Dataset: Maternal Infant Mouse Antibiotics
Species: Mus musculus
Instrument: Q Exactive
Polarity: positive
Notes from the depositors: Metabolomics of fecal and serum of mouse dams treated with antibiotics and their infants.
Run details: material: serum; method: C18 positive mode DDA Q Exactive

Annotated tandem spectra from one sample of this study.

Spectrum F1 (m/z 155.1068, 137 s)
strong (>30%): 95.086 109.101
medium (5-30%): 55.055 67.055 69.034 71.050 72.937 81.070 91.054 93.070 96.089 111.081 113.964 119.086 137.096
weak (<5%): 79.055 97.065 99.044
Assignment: The ion is C9H15O2+.
Peaks: 137.096 = C9H13O+ loss of H2O; 119.086 = C9H11+ loss of 2 H2O; 111.081 = C7H11O+ loss of C2H4O; 109.101 = C8H13+ loss of CH2O2; 99.044 = C5H7O2+ loss of C4H8; 97.065 = C6H9O+ loss of C3H6O; 95.086 = C7H11+ loss of C2H4O2; 93.070 = C7H9+ loss of C2H6O2; 91.054 = C7H7+ loss of C2H8O2; 81.070 = C6H9+ loss of C3H6O2; 79.055 = C6H7+ loss of C3H8O2; 71.050 = C4H7O+ loss of C5H8O; 69.034 = C4H5O+ loss of C5H10O; 67.055 = C5H7+ loss of C4H8O2; 55.055 = C4H7+

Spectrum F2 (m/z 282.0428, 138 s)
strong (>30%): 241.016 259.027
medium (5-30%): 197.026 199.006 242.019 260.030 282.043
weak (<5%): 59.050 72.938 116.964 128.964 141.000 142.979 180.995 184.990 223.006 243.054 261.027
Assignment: No confident match or formula.

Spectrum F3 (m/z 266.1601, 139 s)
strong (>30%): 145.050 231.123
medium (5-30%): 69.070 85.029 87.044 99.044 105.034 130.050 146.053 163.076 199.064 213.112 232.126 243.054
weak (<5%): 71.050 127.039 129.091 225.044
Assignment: Likely formula C11H20O6 ([M+NH4]+, ion C11H24NO6+).
Peaks: 231.123 = C11H19O5+ loss of H2O + NH3; 213.112 = C11H17O4+ loss of 2 H2O + NH3; 163.076 = C10H11O2+; 145.050 = C6H9O4+; 129.091 = C7H13O2+; 127.039 = C6H7O3+; 105.034 = C7H5O+; 99.044 = C5H7O2+; 87.044 = C4H7O2+; 85.029 = C4H5O2+; 69.070 = C5H9+

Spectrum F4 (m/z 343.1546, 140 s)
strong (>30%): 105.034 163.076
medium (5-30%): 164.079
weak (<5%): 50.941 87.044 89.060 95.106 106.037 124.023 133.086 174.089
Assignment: The ion is C20H23O5+.
Peaks: 163.076 = C10H11O2+; 105.034 = C7H5O+

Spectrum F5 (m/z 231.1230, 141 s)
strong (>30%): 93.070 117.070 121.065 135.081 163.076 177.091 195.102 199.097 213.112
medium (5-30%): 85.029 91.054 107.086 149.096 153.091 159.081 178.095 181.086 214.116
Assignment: The ion is C11H19O5+.
Peaks: 213.112 = C11H17O4+ loss of H2O; 199.097 = C10H15O4+ loss of CH4O; 195.102 = C11H15O3+ loss of 2 H2O; 181.086 = C10H13O3+ loss of CH6O2; 177.091 = C11H13O2+ loss of 3 H2O; 163.076 = C10H11O2+ loss of CH8O3; 159.081 = C11H11O+ loss of H8O4; 153.091 = C9H13O2+ loss of C2H6O3; 149.096 = C10H13O+ loss of CH6O4; 135.081 = C9H11O+ loss of C2H8O4; 121.065 = C8H9O+; 117.070 = C9H9+; 107.086 = C8H11+; 93.070 = C7H9+; 91.054 = C7H7+; 85.029 = C4H5O2+

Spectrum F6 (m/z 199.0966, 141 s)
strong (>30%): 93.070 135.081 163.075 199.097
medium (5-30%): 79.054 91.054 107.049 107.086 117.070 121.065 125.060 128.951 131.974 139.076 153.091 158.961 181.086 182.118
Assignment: The ion is C10H15O4+. Possibly an in-source product of F5.
Peaks: 199.097 = C10H15O4+ precursor; 181.086 = C10H13O3+ loss of H2O; 163.075 = C10H11O2+ loss of 2 H2O; 153.091 = C9H13O2+ loss of CH2O2; 139.076 = C8H11O2+ loss of C2H4O2; 135.081 = C9H11O+ loss of CH2O2 + H2O; 125.060 = C7H9O2+ loss of C3H6O2; 121.065 = C8H9O+ loss of C2H6O3; 117.070 = C9H9+ loss of CH6O4; 107.086 = C8H11+ loss of C2H4O4; 107.049 = C7H7O+ loss of C3H8O3; 93.070 = C7H9+; 91.054 = C7H7+; 79.054 = C6H7+

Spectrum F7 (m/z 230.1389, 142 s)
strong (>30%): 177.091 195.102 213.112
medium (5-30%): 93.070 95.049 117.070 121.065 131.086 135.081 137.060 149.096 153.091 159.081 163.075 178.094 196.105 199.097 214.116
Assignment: Likely formula C11H16O4 ([M+NH4]+, ion C11H20NO4+).
Possible structures for C11H16O4 [M+NH4]+ (probability): 3-(2-methyl-5-oxooxolan-2-yl)hexane-2,5-dione, CC(=O)CC(C(C)=O)C1(C)CCC(=O)O1: 0.08; CC(=O)CCCC(=O)C1(C)CCC(=O)O1 (in silico): 0.07; not listed: 0.85
Peaks: 213.112 = C11H17O4+ loss of NH3; 199.097 = C10H15O4+ loss of CH5N; 195.102 = C11H15O3+ loss of H2O + NH3; 177.091 = C11H13O2+ loss of 2 H2O + NH3; 163.075 = C10H11O2+ loss of CH9NO2; 159.081 = C11H11O+ loss of H9NO3; 153.091 = C9H13O2+ loss of C2H7NO2; 149.096 = C10H13O+ loss of CH7NO3; 137.060 = C8H9O2+ loss of C3H11NO2; 135.081 = C9H11O+ loss of C2H9NO3; 131.086 = C10H11+ loss of CH9NO4; 121.065 = C8H9O+; 117.070 = C9H9+; 95.049 = C6H7O+; 93.070 = C7H9+

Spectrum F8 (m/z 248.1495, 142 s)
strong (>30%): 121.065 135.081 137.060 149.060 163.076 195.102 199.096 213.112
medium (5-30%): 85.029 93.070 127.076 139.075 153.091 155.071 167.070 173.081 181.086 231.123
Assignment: The ion is C11H22NO5+.
Peaks: 231.123 = C11H19O5+ loss of NH3; 213.112 = C11H17O4+ loss of H2O + NH3; 199.096 = C10H15O4+ loss of CH7NO; 195.102 = C11H15O3+ loss of 2 H2O + NH3; 181.086 = C10H13O3+ loss of CH9NO2; 173.081 = C8H13O4+ loss of C3H9NO; 167.070 = C9H11O3+ loss of C2H11NO2; 163.076 = C10H11O2+ loss of CH11NO3; 155.071 = C8H11O3+ loss of C3H11NO2; 153.091 = C9H13O2+ loss of C2H9NO3; 149.060 = C9H9O2+ loss of C2H13NO3; 139.075 = C8H11O2+; 137.060 = C8H9O2+; 135.081 = C9H11O+; 127.076 = C7H11O2+; 121.065 = C8H9O+; 93.070 = C7H9+; 85.029 = C4H5O2+

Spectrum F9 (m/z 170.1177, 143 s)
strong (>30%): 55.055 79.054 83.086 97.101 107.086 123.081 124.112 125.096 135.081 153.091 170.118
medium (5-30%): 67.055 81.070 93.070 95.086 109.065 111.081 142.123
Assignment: The ion is C9H16NO2+.
Peaks: 170.118 = C9H16NO2+ precursor; 153.091 = C9H13O2+ loss of NH3; 142.123 = C8H16NO+ loss of CO; 135.081 = C9H11O+ loss of H2O + NH3; 125.096 = C8H13O+ loss of CH3NO; 124.112 = C8H14N+ loss of CH2O2; 123.081 = C8H11O+ loss of CH5NO; 111.081 = C7H11O+ loss of C2H5NO; 109.065 = C7H9O+ loss of C2H7NO; 107.086 = C8H11+ loss of CH5NO2; 97.101 = C7H13+ loss of C2H3NO2; 95.086 = C7H11+ loss of C2H5NO2; 93.070 = C7H9+ loss of C2H7NO2; 83.086 = C6H11+ loss of C3H5NO2; 81.070 = C6H9+ loss of C3H7NO2; 79.054 = C6H7+ loss of C3H9NO2; 67.055 = C5H7+; 55.055 = C4H7+

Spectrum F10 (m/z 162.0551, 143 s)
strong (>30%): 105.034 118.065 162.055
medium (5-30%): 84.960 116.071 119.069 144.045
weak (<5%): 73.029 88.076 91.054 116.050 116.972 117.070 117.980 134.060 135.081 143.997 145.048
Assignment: The ion is C9H8NO2+.
Possible structures (probability): 2-phenyloxazol-5(4H)-one, O=C1CN=C(c2ccccc2)O1 as [M+H]+: 0.13; Hippuric acid, O=C(O)CNC(=O)c1ccccc1 as [M+H-H2O]+: 0.05; not listed: 0.82
Peaks: 162.055 = C9H8NO2+ precursor; 144.045 = C9H6NO+ loss of H2O; 118.065 = C8H8N+ loss of CO2; 116.050 = C8H6N+ loss of CH2O2; 105.034 = C7H5O+ loss of C2H3NO

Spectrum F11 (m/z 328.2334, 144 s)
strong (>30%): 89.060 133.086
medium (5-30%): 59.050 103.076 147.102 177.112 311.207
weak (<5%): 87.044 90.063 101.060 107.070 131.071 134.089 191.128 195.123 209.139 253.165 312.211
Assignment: Likely formula C14H30O7 ([M+NH4]+, ion C14H34NO7+).
Possible structures for C14H30O7 [M+NH4]+ (probability): OCCCOCCOCCOCCOCCOCCCO: 0.10; OCCCOCCCOCCOCCOCCOCCO (in silico): 0.05; CC(O)COC(C)COCCOCCOCCOCCO (in silico): 0.04; not listed: 0.81
Peaks: 311.207 = C14H31O7+ loss of NH3; 177.112 = C8H17O4+; 147.102 = C7H15O3+; 133.086 = C6H13O3+; 103.076 = C5H11O2+; 89.060 = C4H9O2+; 59.050 = C3H7O+

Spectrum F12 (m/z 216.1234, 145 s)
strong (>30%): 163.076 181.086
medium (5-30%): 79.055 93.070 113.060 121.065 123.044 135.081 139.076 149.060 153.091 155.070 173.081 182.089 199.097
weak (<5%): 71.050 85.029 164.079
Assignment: Level 3: related to the [M+NH4]+ ion of 2-((1S)-1-Hydroxypentyl)-4-methoxy-2,3-dihydropyran-6-one, CCCCC(O)C1CC(OC)=CC(=O)O1, with -CH4 (-16.0313 Da). 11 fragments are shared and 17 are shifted. Likely C10H14O4, observed as [M+NH4]+. The formula is firmer than the structure.
Peaks: 199.097 = C10H15O4+ loss of NH3; 181.086 = C10H13O3+ loss of H2O + NH3; 163.076 = C10H11O2+ loss of 2 H2O + NH3; 153.091 = C9H13O2+ loss of CH5NO2; 149.060 = C9H9O2+ loss of CH9NO2; 139.076 = C8H11O2+ loss of C2H7NO2; 135.081 = C9H11O+ loss of CH7NO3; 123.044 = C7H7O2+ loss of C3H11NO2; 121.065 = C8H9O+ loss of C2H9NO3; 113.060 = C6H9O2+; 93.070 = C7H9+; 79.055 = C6H7+; 71.050 = C4H7O+

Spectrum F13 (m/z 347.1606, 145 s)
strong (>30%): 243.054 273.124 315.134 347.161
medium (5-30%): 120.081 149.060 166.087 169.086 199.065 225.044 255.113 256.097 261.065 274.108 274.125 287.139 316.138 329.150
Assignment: The ion is C18H23N2O5+.
Peaks: 347.161 = C18H23N2O5+ precursor; 329.150 = C18H21N2O4+ loss of H2O; 315.134 = C17H19N2O4+ loss of CH4O; 287.139 = C16H19N2O3+ loss of C2H4O2; 274.108 = C15H16NO4+ loss of C3H7NO; 273.124 = C15H17N2O3+ loss of C3H6O2; 256.097 = C15H14NO3+ loss of C3H9NO2; 255.113 = C15H15N2O2+ loss of C3H8O3; 169.086 = C9H13O3+; 166.087 = C9H12NO2+; 149.060 = C9H9O2+; 120.081 = C8H10N+

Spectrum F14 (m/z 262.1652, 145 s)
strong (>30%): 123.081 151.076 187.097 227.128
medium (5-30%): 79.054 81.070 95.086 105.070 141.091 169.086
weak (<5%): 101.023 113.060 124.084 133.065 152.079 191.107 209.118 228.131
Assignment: Likely formula C12H20O5 ([M+NH4]+, ion C12H24NO5+).
Peaks: 227.128 = C12H19O4+ loss of H2O + NH3; 209.118 = C12H17O3+ loss of 2 H2O + NH3; 187.097 = C9H15O4+ loss of C3H9NO; 169.086 = C9H13O3+ loss of C3H11NO2; 151.076 = C9H11O2+; 141.091 = C8H13O2+; 123.081 = C8H11O+; 105.070 = C8H9+; 101.023 = C4H5O3+; 95.086 = C7H11+; 81.070 = C6H9+; 79.054 = C6H7+

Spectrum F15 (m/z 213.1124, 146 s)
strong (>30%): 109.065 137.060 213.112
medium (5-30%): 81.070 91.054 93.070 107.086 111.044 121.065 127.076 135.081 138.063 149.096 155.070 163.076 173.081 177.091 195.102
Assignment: The ion is C11H17O4+.
Peaks: 213.112 = C11H17O4+ precursor; 195.102 = C11H15O3+ loss of H2O; 177.091 = C11H13O2+ loss of 2 H2O; 173.081 = C8H13O4+ loss of C3H4; 163.076 = C10H11O2+ loss of CH6O2; 155.070 = C8H11O3+ loss of C3H6O; 149.096 = C10H13O+ loss of CH2O2 + H2O; 137.060 = C8H9O2+ loss of C3H8O2; 135.081 = C9H11O+ loss of C2H6O3; 127.076 = C7H11O2+ loss of C4H6O2; 121.065 = C8H9O+ loss of C3H8O3; 111.044 = C6H7O2+; 109.065 = C7H9O+; 107.086 = C8H11+; 93.070 = C7H9+; 91.054 = C7H7+; 81.070 = C6H9+

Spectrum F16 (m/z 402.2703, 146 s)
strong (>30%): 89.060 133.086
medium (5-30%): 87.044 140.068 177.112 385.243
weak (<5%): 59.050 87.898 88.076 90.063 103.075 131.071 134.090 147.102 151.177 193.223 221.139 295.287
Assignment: Likely formula C17H36O9 ([M+NH4]+, ion C17H40NO9+). Class: Organooxygen compounds.
Possible structures for C17H36O9 [M+NH4]+ (probability): COCCOCCOCCOCCOCCOCCOCCOCCO: 0.23; OCCOCCOCCOCCCOCCOCCOCCOCCO (in silico): 0.06; OCCOCCOCCCOCCOCCOCCOCCOCCO (in silico): 0.03; not listed: 0.68
Peaks: 385.243 = C17H37O9+ loss of NH3; 177.112 = C8H17O4+; 133.086 = C6H13O3+; 89.060 = C4H9O2+; 87.044 = C4H7O2+

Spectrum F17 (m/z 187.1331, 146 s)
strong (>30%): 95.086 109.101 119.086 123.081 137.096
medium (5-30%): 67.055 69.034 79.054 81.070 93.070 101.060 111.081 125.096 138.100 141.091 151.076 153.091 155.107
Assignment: The ion is C10H19O3+.
Peaks: 155.107 = C9H15O2+ loss of CH4O; 153.091 = C9H13O2+ loss of CH6O; 141.091 = C8H13O2+ loss of C2H6O; 137.096 = C9H13O+ loss of CH6O2; 125.096 = C8H13O+ loss of C2H6O2; 123.081 = C8H11O+ loss of C2H8O2; 119.086 = C9H11+ loss of CH8O3; 111.081 = C7H11O+ loss of C3H8O2; 109.101 = C8H13+ loss of C2H6O3; 101.060 = C5H9O2+ loss of C5H10O; 95.086 = C7H11+ loss of C3H8O3; 93.070 = C7H9+ loss of C3H10O3; 81.070 = C6H9+; 79.054 = C6H7+; 69.034 = C4H5O+; 67.055 = C5H7+

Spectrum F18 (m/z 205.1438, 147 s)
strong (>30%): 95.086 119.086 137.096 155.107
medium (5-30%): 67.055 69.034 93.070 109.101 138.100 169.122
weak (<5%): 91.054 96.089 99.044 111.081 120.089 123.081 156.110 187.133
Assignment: Likely formula C10H20O4 ([M+H]+, ion C10H21O4+).
Possible structures for C10H20O4 [M+H]+ (probability): methyl (6S)-6,9-dihydroxynonanoate, COC(=O)CCCCC(O)CCCO: 0.07; COC(=O)CCCC(O)CCCCO (in silico): 0.05; methyl (4R)-4,9-dihydroxynonanoate, COC(=O)CCC(O)CCCCCO: 0.03; not listed: 0.85
Peaks: 187.133 = C10H19O3+ loss of H2O; 169.122 = C10H17O2+ loss of 2 H2O; 155.107 = C9H15O2+ loss of CH6O2; 137.096 = C9H13O+ loss of CH8O3; 119.086 = C9H11+ loss of CH10O4; 111.081 = C7H11O+ loss of C3H10O3; 109.101 = C8H13+ loss of C2H8O4; 95.086 = C7H11+; 93.070 = C7H9+; 69.034 = C4H5O+; 67.055 = C5H7+

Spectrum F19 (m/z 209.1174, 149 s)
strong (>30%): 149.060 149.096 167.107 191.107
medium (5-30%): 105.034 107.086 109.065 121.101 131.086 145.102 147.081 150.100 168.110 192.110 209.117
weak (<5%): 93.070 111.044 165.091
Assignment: The ion is C12H17O3+.
Peaks: 209.117 = C12H17O3+ precursor; 191.107 = C12H15O2+ loss of H2O; 167.107 = C10H15O2+ loss of C2H2O; 165.091 = C10H13O2+ loss of C2H4O; 149.096 = C10H13O+ loss of C2H4O2; 149.060 = C9H9O2+ loss of C3H8O; 147.081 = C10H11O+ loss of C2H6O2; 145.102 = C11H13+ loss of CH2O2 + H2O; 131.086 = C10H11+ loss of C2H6O3; 121.101 = C9H13+ loss of C3H4O3; 111.044 = C6H7O2+ loss of C6H10O; 109.065 = C7H9O+; 107.086 = C8H11+; 105.034 = C7H5O+; 93.070 = C7H9+

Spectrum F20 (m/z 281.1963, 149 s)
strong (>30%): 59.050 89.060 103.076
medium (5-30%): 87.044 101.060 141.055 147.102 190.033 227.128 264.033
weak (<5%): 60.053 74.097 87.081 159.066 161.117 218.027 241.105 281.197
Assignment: Likely formula C13H28O6 ([M+H]+, ion C13H29O6+). Class: Organooxygen compounds.
Peaks: 281.197 = C13H29O6+ precursor; 147.102 = C7H15O3+; 141.055 = C7H9O3+; 103.076 = C5H11O2+; 101.060 = C5H9O2+; 89.060 = C4H9O2+; 87.081 = C5H11O+; 87.044 = C4H7O2+; 59.050 = C3H7O+

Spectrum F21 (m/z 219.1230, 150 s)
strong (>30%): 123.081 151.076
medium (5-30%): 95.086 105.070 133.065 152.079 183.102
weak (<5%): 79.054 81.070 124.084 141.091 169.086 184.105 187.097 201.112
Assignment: Likely formula C10H18O5 ([M+H]+, ion C10H19O5+). Class: Hydroxy acids and derivatives.
Peaks: 183.102 = C10H15O3+ loss of 2 H2O; 151.076 = C9H11O2+ loss of CH8O3; 133.065 = C9H9O+ loss of CH10O4; 123.081 = C8H11O+ loss of C2H8O4; 105.070 = C8H9+; 95.086 = C7H11+

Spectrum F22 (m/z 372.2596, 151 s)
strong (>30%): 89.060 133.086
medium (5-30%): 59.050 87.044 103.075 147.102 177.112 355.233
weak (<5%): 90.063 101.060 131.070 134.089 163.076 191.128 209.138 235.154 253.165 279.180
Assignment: Likely formula C16H34O8 ([M+NH4]+, ion C16H38NO8+).
Possible structures for C16H34O8 [M+NH4]+ (probability): COCCOCCOCCOCCOCCOCCOCCOC: 0.08; CC(O)COC(C)COCCOCCOCCOCCOCCO (in silico): 0.06; OCCCOCCOCCOCCOCCOCCOCCCO: 0.04; not listed: 0.82
Peaks: 355.233 = C16H35O8+ loss of NH3; 177.112 = C8H17O4+; 147.102 = C7H15O3+; 133.086 = C6H13O3+; 103.075 = C5H11O2+; 89.060 = C4H9O2+; 87.044 = C4H7O2+; 59.050 = C3H7O+

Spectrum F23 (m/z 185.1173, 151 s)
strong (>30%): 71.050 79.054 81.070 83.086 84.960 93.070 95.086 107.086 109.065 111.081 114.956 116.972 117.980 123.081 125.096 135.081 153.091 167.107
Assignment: Likely formula C10H16O3 ([M+H]+, ion C10H17O3+).
Possible structures for C10H16O3 [M+H]+ (probability): 5-Methoxy-4,4,6-trimethyl-7-oxabicyclo[4.1.0]heptan-2-one, COC1C(C)(C)CC(=O)C2OC21C: 0.07; not listed: 0.93
Peaks: 167.107 = C10H15O2+ loss of H2O; 153.091 = C9H13O2+ loss of CH4O; 135.081 = C9H11O+ loss of CH6O2; 125.096 = C8H13O+ loss of C2H4O2; 123.081 = C8H11O+ loss of C2H6O2; 111.081 = C7H11O+ loss of C3H6O2; 109.065 = C7H9O+ loss of C3H8O2; 107.086 = C8H11+ loss of C2H6O3; 95.086 = C7H11+ loss of C3H6O3; 93.070 = C7H9+ loss of C3H8O3; 83.086 = C6H11+; 81.070 = C6H9+; 79.054 = C6H7+; 71.050 = C4H7O+

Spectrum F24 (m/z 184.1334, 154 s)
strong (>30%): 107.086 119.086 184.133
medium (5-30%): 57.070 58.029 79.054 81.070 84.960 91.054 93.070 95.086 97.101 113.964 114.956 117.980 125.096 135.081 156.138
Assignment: The ion is C10H18NO2+.
Possible structures (probability): 9-(methylamino)-9-oxononanoic acid, CNC(=O)CCCCCCCC(=O)O as [M+H-H2O]+: 0.30; 1-methylazecane-2,10-dione, CN1C(=O)CCCCCCCC1=O as [M+H]+: 0.03; not listed: 0.67
Peaks: 184.133 = C10H18NO2+ precursor; 156.138 = C9H18NO+ loss of CO; 135.081 = C9H11O+ loss of CH7NO; 125.096 = C8H13O+ loss of C2H5NO; 119.086 = C9H11+ loss of CH7NO2; 107.086 = C8H11+ loss of C2H7NO2; 97.101 = C7H13+ loss of C3H5NO2; 95.086 = C7H11+ loss of C3H7NO2; 93.070 = C7H9+ loss of C3H9NO2; 91.054 = C7H7+ loss of C3H11NO2; 81.070 = C6H9+; 79.054 = C6H7+; 58.029 = C2H4NO+; 57.070 = C4H9+

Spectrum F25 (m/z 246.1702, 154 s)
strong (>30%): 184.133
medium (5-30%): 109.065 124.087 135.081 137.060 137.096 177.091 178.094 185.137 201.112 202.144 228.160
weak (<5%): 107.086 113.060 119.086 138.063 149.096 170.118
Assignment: The ion is C12H24NO4+.
Peaks: 228.160 = C12H22NO3+ loss of H2O; 202.144 = C10H20NO3+ loss of C2H4O; 201.112 = C10H17O4+ loss of C2H7N; 184.133 = C10H18NO2+ loss of C2H6O2; 170.118 = C9H16NO2+ loss of C3H8O2; 149.096 = C10H13O+ loss of C2H11NO3; 137.096 = C9H13O+; 135.081 = C9H11O+; 119.086 = C9H11+; 113.060 = C6H9O2+; 109.065 = C7H9O+; 107.086 = C8H11+

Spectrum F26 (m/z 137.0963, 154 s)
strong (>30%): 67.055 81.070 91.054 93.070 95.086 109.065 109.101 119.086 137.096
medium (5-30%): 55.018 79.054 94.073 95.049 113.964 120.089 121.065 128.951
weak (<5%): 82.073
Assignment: The ion is C9H13O+.
Peaks: 137.096 = C9H13O+ precursor; 121.065 = C8H9O+ loss of CH4; 119.086 = C9H11+ loss of H2O; 109.101 = C8H13+ loss of CO; 109.065 = C7H9O+ loss of C2H4; 95.086 = C7H11+ loss of C2H2O; 95.049 = C6H7O+ loss of C3H6; 93.070 = C7H9+ loss of C2H4O; 91.054 = C7H7+ loss of C2H6O; 81.070 = C6H9+ loss of C3H4O; 79.054 = C6H7+ loss of C3H6O; 67.055 = C5H7+ loss of C4H6O; 55.018 = C3H3O+ loss of C6H10

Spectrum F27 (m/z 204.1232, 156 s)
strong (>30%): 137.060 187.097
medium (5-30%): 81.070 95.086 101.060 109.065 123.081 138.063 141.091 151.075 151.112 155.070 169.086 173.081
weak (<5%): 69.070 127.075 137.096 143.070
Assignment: The ion is C9H18NO4+.
Peaks: 187.097 = C9H15O4+ loss of NH3; 173.081 = C8H13O4+ loss of CH5N; 169.086 = C9H13O3+ loss of H2O + NH3; 155.070 = C8H11O3+ loss of CH7NO; 151.075 = C9H11O2+ loss of 2 H2O + NH3; 143.070 = C7H11O3+ loss of C2H7NO; 141.091 = C8H13O2+ loss of CH5NO2; 137.060 = C8H9O2+ loss of CH9NO2; 127.075 = C7H11O2+ loss of C2H7NO2; 123.081 = C8H11O+ loss of CH7NO3; 109.065 = C7H9O+ loss of C2H9NO3; 101.060 = C5H9O2+; 95.086 = C7H11+; 81.070 = C6H9+; 69.070 = C5H9+

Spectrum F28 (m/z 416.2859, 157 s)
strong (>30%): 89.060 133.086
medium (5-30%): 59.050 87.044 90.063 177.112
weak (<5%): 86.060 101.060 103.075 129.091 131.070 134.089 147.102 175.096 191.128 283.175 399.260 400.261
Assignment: Likely formula C18H38O9 ([M+NH4]+, ion C18H42NO9+).
Possible structures for C18H38O9 [M+NH4]+ (probability): CC(O)COC(C)COCCOCCOCCOCCOCCOCCO (in silico): 0.13; COCCOCCOCCOCCOCCOCCOCCOCCCO: 0.05; COCCOCCOCCOCCOCCOCCOCCOCCOC: 0.05; CC(CO)OCC(C)OCCOCCOCCOCCOCCOCCO (in silico): 0.03; not listed: 0.74
Peaks: 399.260 = C18H39O9+ loss of NH3; 177.112 = C8H17O4+; 147.102 = C7H15O3+; 133.086 = C6H13O3+; 89.060 = C4H9O2+; 87.044 = C4H7O2+; 59.050 = C3H7O+

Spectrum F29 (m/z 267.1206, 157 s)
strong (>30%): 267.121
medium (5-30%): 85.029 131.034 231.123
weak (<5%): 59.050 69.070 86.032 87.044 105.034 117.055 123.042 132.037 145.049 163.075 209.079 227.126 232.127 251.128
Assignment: The ion is C12H20NaO5+. Another ion of the same compound would help confirm this.
Peaks: 267.121 = C12H20NaO5+ precursor; 231.123 = C11H19O5+ loss of CHNa; 209.079 = C9H14NaO4+ loss of C3H6O; 163.075 = C10H11O2+; 145.049 = C6H9O4+; 131.034 = C5H7O4+; 123.042 = C5H8NaO2+; 117.055 = C5H9O3+; 105.034 = C7H5O+; 87.044 = C4H7O2+; 85.029 = C4H5O2+; 69.070 = C5H9+; 59.050 = C3H7O+
